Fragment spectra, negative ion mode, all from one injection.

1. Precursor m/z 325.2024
over 60%: m/z 209.1187 [C12H17O3- loss of C6H12O2]
25 to 60%: m/z 307.1923 [C18H27O4- loss of H2O]
5 to 25%: m/z 83.0503 [C5H7O-]	127.0764 [C7H11O2- loss of C11H18O3]	163.1133 [C11H15O- loss of C7H14O4]	185.1186 [C10H17O3- loss of C8H12O2]	197.1184 [C11H17O3- loss of C7H12O2]	325.2027 [C18H29O5- (precursor)]
up to 5%: m/z 59.0139	71.0139	80.0270	84.0219	95.0504	165.1284	191.1075	227.1284 [C12H19O4- loss of C6H10O]	238.1214	289.1814 [C18H25O3- loss of 2 H2O]
Result: Ion formula C18H29O5-; adduct and structure open. CE 27.5.

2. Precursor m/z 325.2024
over 60%: m/z 209.1185 [C12H17O3- loss of C6H12O2]	307.1919 [C18H27O4- loss of H2O]
25 to 60%: m/z 127.0764 [C7H11O2- loss of C11H18O3]	185.1184 [C10H17O3- loss of C8H12O2]	197.1185 [C11H17O3- loss of C7H12O2]	325.2025 [C18H29O5- (precursor)]
5 to 25%: m/z 59.0140 [C2H3O2-]	71.0140 [C3H3O2-]	83.0503 [C5H7O-]	92.1016	153.0926 [C9H13O2- loss of C9H16O3]	163.1132 [C11H15O- loss of C7H14O4]	171.1031 [C9H15O3- loss of C9H14O2]	238.1214	289.1816 [C18H25O3- loss of 2 H2O]
up to 5%: m/z 57.0346	71.0504	84.0217	95.0503	97.0663 [C6H9O-]	99.0818	121.0294 [C7H5O2-]	123.0813	125.0973 [C8H13O-]	139.0762 [C8H11O2- loss of C10H18O3]	155.1074	165.1289	209.0453
Result: C18H29O5-; most likely C18H30O5 as [M-H]-. No structure assigned. CE 27.5.

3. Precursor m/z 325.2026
over 60%: m/z 59.0139 [C2H3O2-]	125.0975 [C8H13O-]	209.1190 [C12H17O3- loss of C6H12O2]
25 to 60%: m/z 83.0142 [C4H3O2-]	83.0505 [C5H7O-]	97.0660 [C6H9O-]	123.0459 [C7H7O2-]	167.1089 [C10H15O2- loss of C8H14O3]
5 to 25%: m/z 61.9886	65.9408	69.0346 [C4H5O-]	81.0345 [C5H5O-]	92.1016	95.0504 [C6H7O-]	97.0297 [C5H5O2-]	121.0294 [C7H5O2-]	138.9257	149.0599	157.0275	158.0454	165.1278 [C11H17O- loss of C7H12O4]	185.1183 [C10H17O3- loss of C8H12O2]	207.1029 [C12H15O3- loss of C6H14O2]	225.1146	289.1828	304.8151
Result: Ion formula C18H29O5-; adduct and structure open. CE 27.5.

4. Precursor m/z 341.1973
over 60%: m/z 253.1449 [C14H21O4- loss of C4H8O2]
25 to 60%: m/z 71.0502 [C4H7O-]	81.0346 [C5H5O-]	83.0503 [C5H7O-]	99.0452 [C5H7O2-]	171.1029 [C9H15O3- loss of C9H14O3]	235.1344 [C14H19O3- loss of C4H10O3]	287.1656 [C18H23O3- loss of 3 H2O]
5 to 25%: m/z 57.0347 [C3H5O-]	59.0139 [C2H3O2-]	69.0348 [C4H5O-]	95.0503 [C6H7O-]	109.0661 [C7H9O-]	111.0453 [C6H7O2-]	151.0768 [C9H11O2- loss of C9H18O4]	191.1446 [C13H19O- loss of C5H10O5]	193.1237 [C12H17O2- loss of C6H12O4]	211.1343 [C12H19O3- loss of C6H10O3]	305.1765 [C18H25O4- loss of 2 H2O]	323.1875 [C18H27O5- loss of H2O]	341.1995 [C18H29O6- (precursor)]
up to 5%: m/z 71.0142	97.0295 [C5H5O2-]	109.0296	121.0298	125.0974 [C8H13O-]	199.1330	253.1712
Result: C18H29O6-; most likely C18H30O6 as [M-H]-. No structure assigned. CE 27.5.

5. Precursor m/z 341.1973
over 60%: m/z 171.1028 [C9H15O3- loss of C9H14O3]
25 to 60%: m/z 83.0503 [C5H7O-]	84.0217	85.0296 [C4H5O2-]	97.0295 [C5H5O2-]	99.0452 [C5H7O2-]	221.1185 [C13H17O3- loss of C5H12O3]	239.1294 [C13H19O4- loss of C5H10O2]
5 to 25%: m/z 57.0345 [C3H5O-]	59.0139 [C2H3O2-]	69.0347 [C4H5O-]	81.0346 [C5H5O-]	193.1239 [C12H17O2- loss of C6H12O4]	235.1342 [C14H19O3- loss of C4H10O3]	253.1448 [C14H21O4- loss of C4H8O2]
up to 5%: m/z 55.0188	67.0190	71.0504	92.1016	95.0504	97.0657	109.0659	111.0453 [C6H7O2-]	135.0813	177.1285	183.1389 [C11H19O2- loss of C7H10O4]	191.1444 [C13H19O- loss of C5H10O5]	291.1967
Result: C18H29O6-; most likely C18H30O6 as [M-H]-. No structure assigned. CE 27.5.

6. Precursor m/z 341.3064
over 60%: m/z 341.3065 [C21H41O3- (precursor)]
25 to 60%: m/z 71.0502 [C4H7O-]	281.2852 [C19H37O- loss of C2H4O2]
5 to 25%: m/z 267.2696 [C18H35O- loss of C3H6O2]	323.2957 [C21H39O2- loss of H2O]
up to 5%: m/z 59.0139	83.0503 [C5H7O-]	141.0718	186.1433	195.1935	281.2540	288.3448
Result: Ion formula C21H41O3-; adduct and structure open. CE 27.5.

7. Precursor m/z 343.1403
over 60%: m/z 59.0139 [C2H3O2-]
5 to 25%: m/z 121.0296 [C7H5O2-]
up to 5%: m/z 71.0139	89.0243 [C3H5O3-]
Result: C16H23O8-; most likely C16H24O8 as [M-H]-. No structure assigned. CE 27.5.

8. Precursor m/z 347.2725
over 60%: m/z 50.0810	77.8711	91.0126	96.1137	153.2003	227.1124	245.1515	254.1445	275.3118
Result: Unassigned. CE 27.5.

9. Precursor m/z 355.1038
over 60%: m/z 160.0167	175.0402 [C10H7O3- loss of C6H12O6]
25 to 60%: m/z 134.0375 [C8H6O2-•]	193.0506 [C10H9O4- loss of C6H10O5]
5 to 25%: m/z 59.0139 [C2H3O2-]	71.0139 [C3H3O2-]	89.0245 [C3H5O3-]	121.0293 [C7H5O2-]	132.0219	176.0478	191.0714 [C11H11O3- loss of C5H8O6]	235.0614 [C12H11O5- loss of C4H8O4]	265.0726 [C13H13O6- loss of C3H6O3]	295.0829 [C14H15O7- loss of C2H4O2]
up to 5%: m/z 101.0244	133.0296	135.0299 [C4H7O5-]	149.0607 [C9H9O2-]	178.0274	207.0656	217.0506 [C12H9O4- loss of C4H10O5]	355.1035 [C16H19O9- (precursor)]
Result: Ion formula C16H19O9-; adduct and structure open. CE 27.5.

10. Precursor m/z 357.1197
over 60%: m/z 59.0139 [C2H3O2-]	162.0324 [C9H6O3-•]	177.0557 [C10H9O3- loss of C6H12O6]
5 to 25%: m/z 71.0138 [C3H3O2-]	85.0297 [C4H5O2-]	89.0245 [C3H5O3-]	91.0191	101.0244 [C4H5O3-]	109.0296 [C6H5O2-]	119.0351 [C4H7O4-]	135.0089	135.0452 [C8H7O2-]	153.0193 [C7H5O4-]	178.9987	195.0664 [C10H11O4- loss of C6H10O5]	197.0096 [C8H5O6- loss of C8H16O3]
up to 5%: m/z 108.0218	113.0244	136.0538	163.0395	257.7958
Result: C16H21O9-; most likely C16H22O9 as [M-H]-. No structure assigned. CE 27.5.

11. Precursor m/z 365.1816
over 60%: m/z 59.0139 [C2H3O2-]	365.1825 [C16H29O9- (precursor)]
5 to 25%: m/z 55.0189 [C3H3O-]	71.0138 [C3H3O2-]	73.0295 [C3H5O2-]	80.9168	83.0140 [C4H3O2-]	85.0294 [C4H5O2-]	101.0244 [C4H5O3-]	113.0247 [C5H5O3-]	185.1183 [C10H17O3- loss of C6H12O6]	203.1294 [C10H19O4- loss of C6H10O5]	217.1084 [C10H17O5- loss of C6H12O4]	305.1609 [C14H25O7- loss of C2H4O2]	347.1717 [C16H27O8- loss of H2O]
up to 5%: m/z 57.0346	87.0090	89.0245 [C3H5O3-]	95.0140	99.0089 [C4H3O3-]	155.1083 [C9H15O2-]	157.1233	161.0456 [C6H9O5-]	171.1026 [C9H15O3- loss of C7H14O6]
Result: Ion formula C16H29O9-; adduct and structure open. CE 27.5.

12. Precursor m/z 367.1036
over 60%: m/z 59.0139 [C2H3O2-]	173.0457 [C7H9O5- loss of C10H10O4]	191.0564 [C7H11O6- loss of C10H8O3]
25 to 60%: m/z 93.0346 [C6H5O-]	119.0502	134.0374 [C8H6O2-•]	163.0401	177.0407
5 to 25%: m/z 67.0189 [C4H3O-]	71.0139 [C3H3O2-]	85.0293 [C4H5O2-]	87.0088 [C3H3O3-]	111.0452 [C6H7O2-]	117.0346 [C8H5O-]	135.0299	145.0299	193.0513 [C10H9O4- loss of C7H10O5]	367.1038 [C17H19O9- (precursor)]
up to 5%: m/z 69.0345 [C4H5O-]	75.0089	149.0611 [C9H9O2-]	155.0349 [C7H7O4-]	263.0559
Result: Formula C17H20O9, ion [M-H]-. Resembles 3-O-Feruloylquinic acid (COc1cc(C=CC(=O)OC2CC(O)(C(=O)O)CC(O)C2O)ccc1O) but not peak for peak; possibly an isomer. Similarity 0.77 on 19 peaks. CE 27.5.

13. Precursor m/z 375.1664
over 60%: m/z 59.0139 [C2H3O2-]	375.1667 [C17H27O9- (precursor)]
25 to 60%: m/z 71.0138 [C3H3O2-]	85.0295 [C4H5O2-]	89.0245 [C3H5O3-]	101.0244 [C4H5O3-]
5 to 25%: m/z 55.0189 [C3H3O-]	57.0346 [C3H5O-]	73.0295 [C3H5O2-]	75.0088 [C2H3O3-]	83.0139 [C4H3O2-]	87.0087 [C3H3O3-]	113.0246 [C5H5O3-]	119.0352 [C4H7O4-]	137.0245 [C7H5O3-]	152.0716	177.0921 [C11H13O2- loss of C6H14O7]	196.0125	197.0209	213.0153	357.1566 [C17H25O8- loss of H2O]
up to 5%: m/z 93.0345	95.0139	99.0088	153.0755	178.9979	191.0560	228.0034
Result: C17H27O9-; most likely C17H28O9 as [M-H]-. No structure assigned. CE 27.5.

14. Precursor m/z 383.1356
over 60%: m/z 59.0139 [C2H3O2-]	133.0145 [C4H5O5-]	223.1344 [C13H19O3- loss of C5H4O6]
25 to 60%: m/z 71.0139 [C3H3O2-]	115.0038 [C4H3O4-]
5 to 25%: m/z 267.1244 [C14H19O5- loss of C4H4O4]
up to 5%: m/z 57.0346	87.0091
Result: C18H23O9-; most likely C18H24O9 as [M-H]-. No structure assigned. CE 27.5.

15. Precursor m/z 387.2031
over 60%: m/z 59.0139 [C2H3O2-]
5 to 25%: m/z 71.0138 [C3H3O2-]	73.0295 [C3H5O2-]	85.0297 [C4H5O2-]	101.0246 [C4H5O3-]	113.0248 [C5H5O3-]	161.0456 [C6H9O5-]	301.2036 [C16H29O5- loss of C3H2O3]
up to 5%: m/z 61.9884	83.0140	89.0243	121.0296	173.0454	183.0464	183.1388	219.0881	271.1918	345.1945
Result: C19H31O8-; most likely C19H32O8 as [M-H]-. No structure assigned. CE 27.5.

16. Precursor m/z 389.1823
over 60%: m/z 183.1392 [C11H19O2-]	227.1294 [C12H19O4- loss of C6H10O5]
5 to 25%: m/z 59.0139 [C2H3O2-]	165.1286 [C11H17O-]
up to 5%: m/z 71.0139	89.0244	113.0246	197.1555	209.1188	225.1504	251.1297	389.1804 [C18H29O9- (precursor)]
Result: C18H29O9-; most likely C18H30O9 as [M-H]-. No structure assigned. CE 27.5.

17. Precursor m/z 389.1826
over 60%: m/z 59.0139 [C2H3O2-]
5 to 25%: m/z 329.1613 [C16H25O7- loss of C2H4O2]
up to 5%: m/z 61.9884	71.0139 [C3H3O2-]	85.0297	101.0243	113.0244	121.0294	161.0455 [C6H9O5-]
Result: Ion formula C18H29O9-; adduct and structure open. CE 27.5.

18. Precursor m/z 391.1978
over 60%: m/z 59.0139 [C2H3O2-]
5 to 25%: m/z 71.0139 [C3H3O2-]	85.0297 [C4H5O2-]	101.0245 [C4H5O3-]	135.0454 [C8H7O2-]	173.0455 [C7H9O5-]	191.0565 [C7H11O6-]	331.1762 [C16H27O7- loss of C2H4O2]
up to 5%: m/z 61.9885	73.0296	78.9592	89.0245	93.0348	96.9601	113.0246	161.0456	179.0347	255.0882	353.0879	364.1039
Result: Ion formula C18H31O9-; adduct and structure open. CE 27.5.

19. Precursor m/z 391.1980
over 60%: m/z 59.0139 [C2H3O2-]
5 to 25%: m/z 89.0245 [C3H5O3-]
up to 5%: m/z 71.0139	101.0246	119.0351
Result: Ion formula C18H31O9-; adduct and structure open. Class: Fatty Acyls. CE 27.5.

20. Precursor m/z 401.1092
over 60%: m/z 87.0088 [C3H3O3-]	179.0715 [C10H11O3-]	265.0721 [C13H13O6- loss of C4H8O5]	401.1098 [C17H21O11- (precursor)]
25 to 60%: m/z 164.0479 [C9H8O3-•]	179.0355 [C9H7O4-]	194.0586 [C10H10O4-•]	209.0825 [C11H13O4- loss of C6H8O7]
5 to 25%: m/z 59.0139 [C2H3O2-]	71.0138 [C3H3O2-]	73.0295 [C3H5O2-]	85.0297 [C4H5O2-]	89.0244 [C3H5O3-]	101.0243 [C4H5O3-]	113.0246 [C5H5O3-]	149.0244 [C8H5O3-]	161.0243 [C9H5O3-]	165.0554 [C9H9O3-]	166.0275 [C8H6O4-•]	181.0511 [C9H9O4-]	193.0505 [C10H9O4-]	325.0940 [C15H17O8- loss of C2H4O3]	341.1098
up to 5%: m/z 109.0298	177.0194	191.0350	222.0528	237.0758
Result: Ion formula C17H21O11-; adduct and structure open. CE 27.5.

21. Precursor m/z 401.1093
over 60%: m/z 121.0295 [C7H5O2-]	401.1095 [C17H21O11- (precursor)]
25 to 60%: m/z 181.0720 [C6H13O6-]
5 to 25%: m/z 59.0139 [C2H3O2-]	61.9885	71.0138 [C3H3O2-]	75.0087 [C2H3O3-]	87.0087 [C3H3O3-]	89.0243 [C3H5O3-]	99.0090 [C4H3O3-]	101.0245 [C4H5O3-]	108.0220	109.0294 [C6H5O2-]	115.0037 [C4H3O4-]	117.0194 [C4H5O4-]	135.0452 [C8H7O2-]	152.0119	153.0195 [C7H5O4-]	191.0560 [C7H11O6-]	341.0866
up to 5%: m/z 55.0188 [C3H3O-]	73.0294 [C3H5O2-]	85.0296	93.0346	135.0297	279.0723
Result: Ion formula C17H21O11-; adduct and structure open. CE 27.5.

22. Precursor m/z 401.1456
over 60%: m/z 121.0297 [C7H5O2-]
5 to 25%: m/z 59.0139 [C2H3O2-]	135.0454 [C8H7O2-]	135.0665 [C5H11O4-]
up to 5%: m/z 71.0141	401.1461 [C18H25O10- (precursor)]
Result: C18H25O10-; most likely C18H26O10 as [M-H]-. No structure assigned. CE 27.5.
Structure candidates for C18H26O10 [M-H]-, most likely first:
- CC(O)(COC1OC(COC(=O)c2ccccc2)C(O)C(O)C1O)C(O)CO (in silico): 19%
- something else: 81%

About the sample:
Organism listed for the study: Prunus persica
Mass spectrometer: Q Exactive
Dataset: Reference metabolome of Prunus persica, several tissues, redundant spectra removed
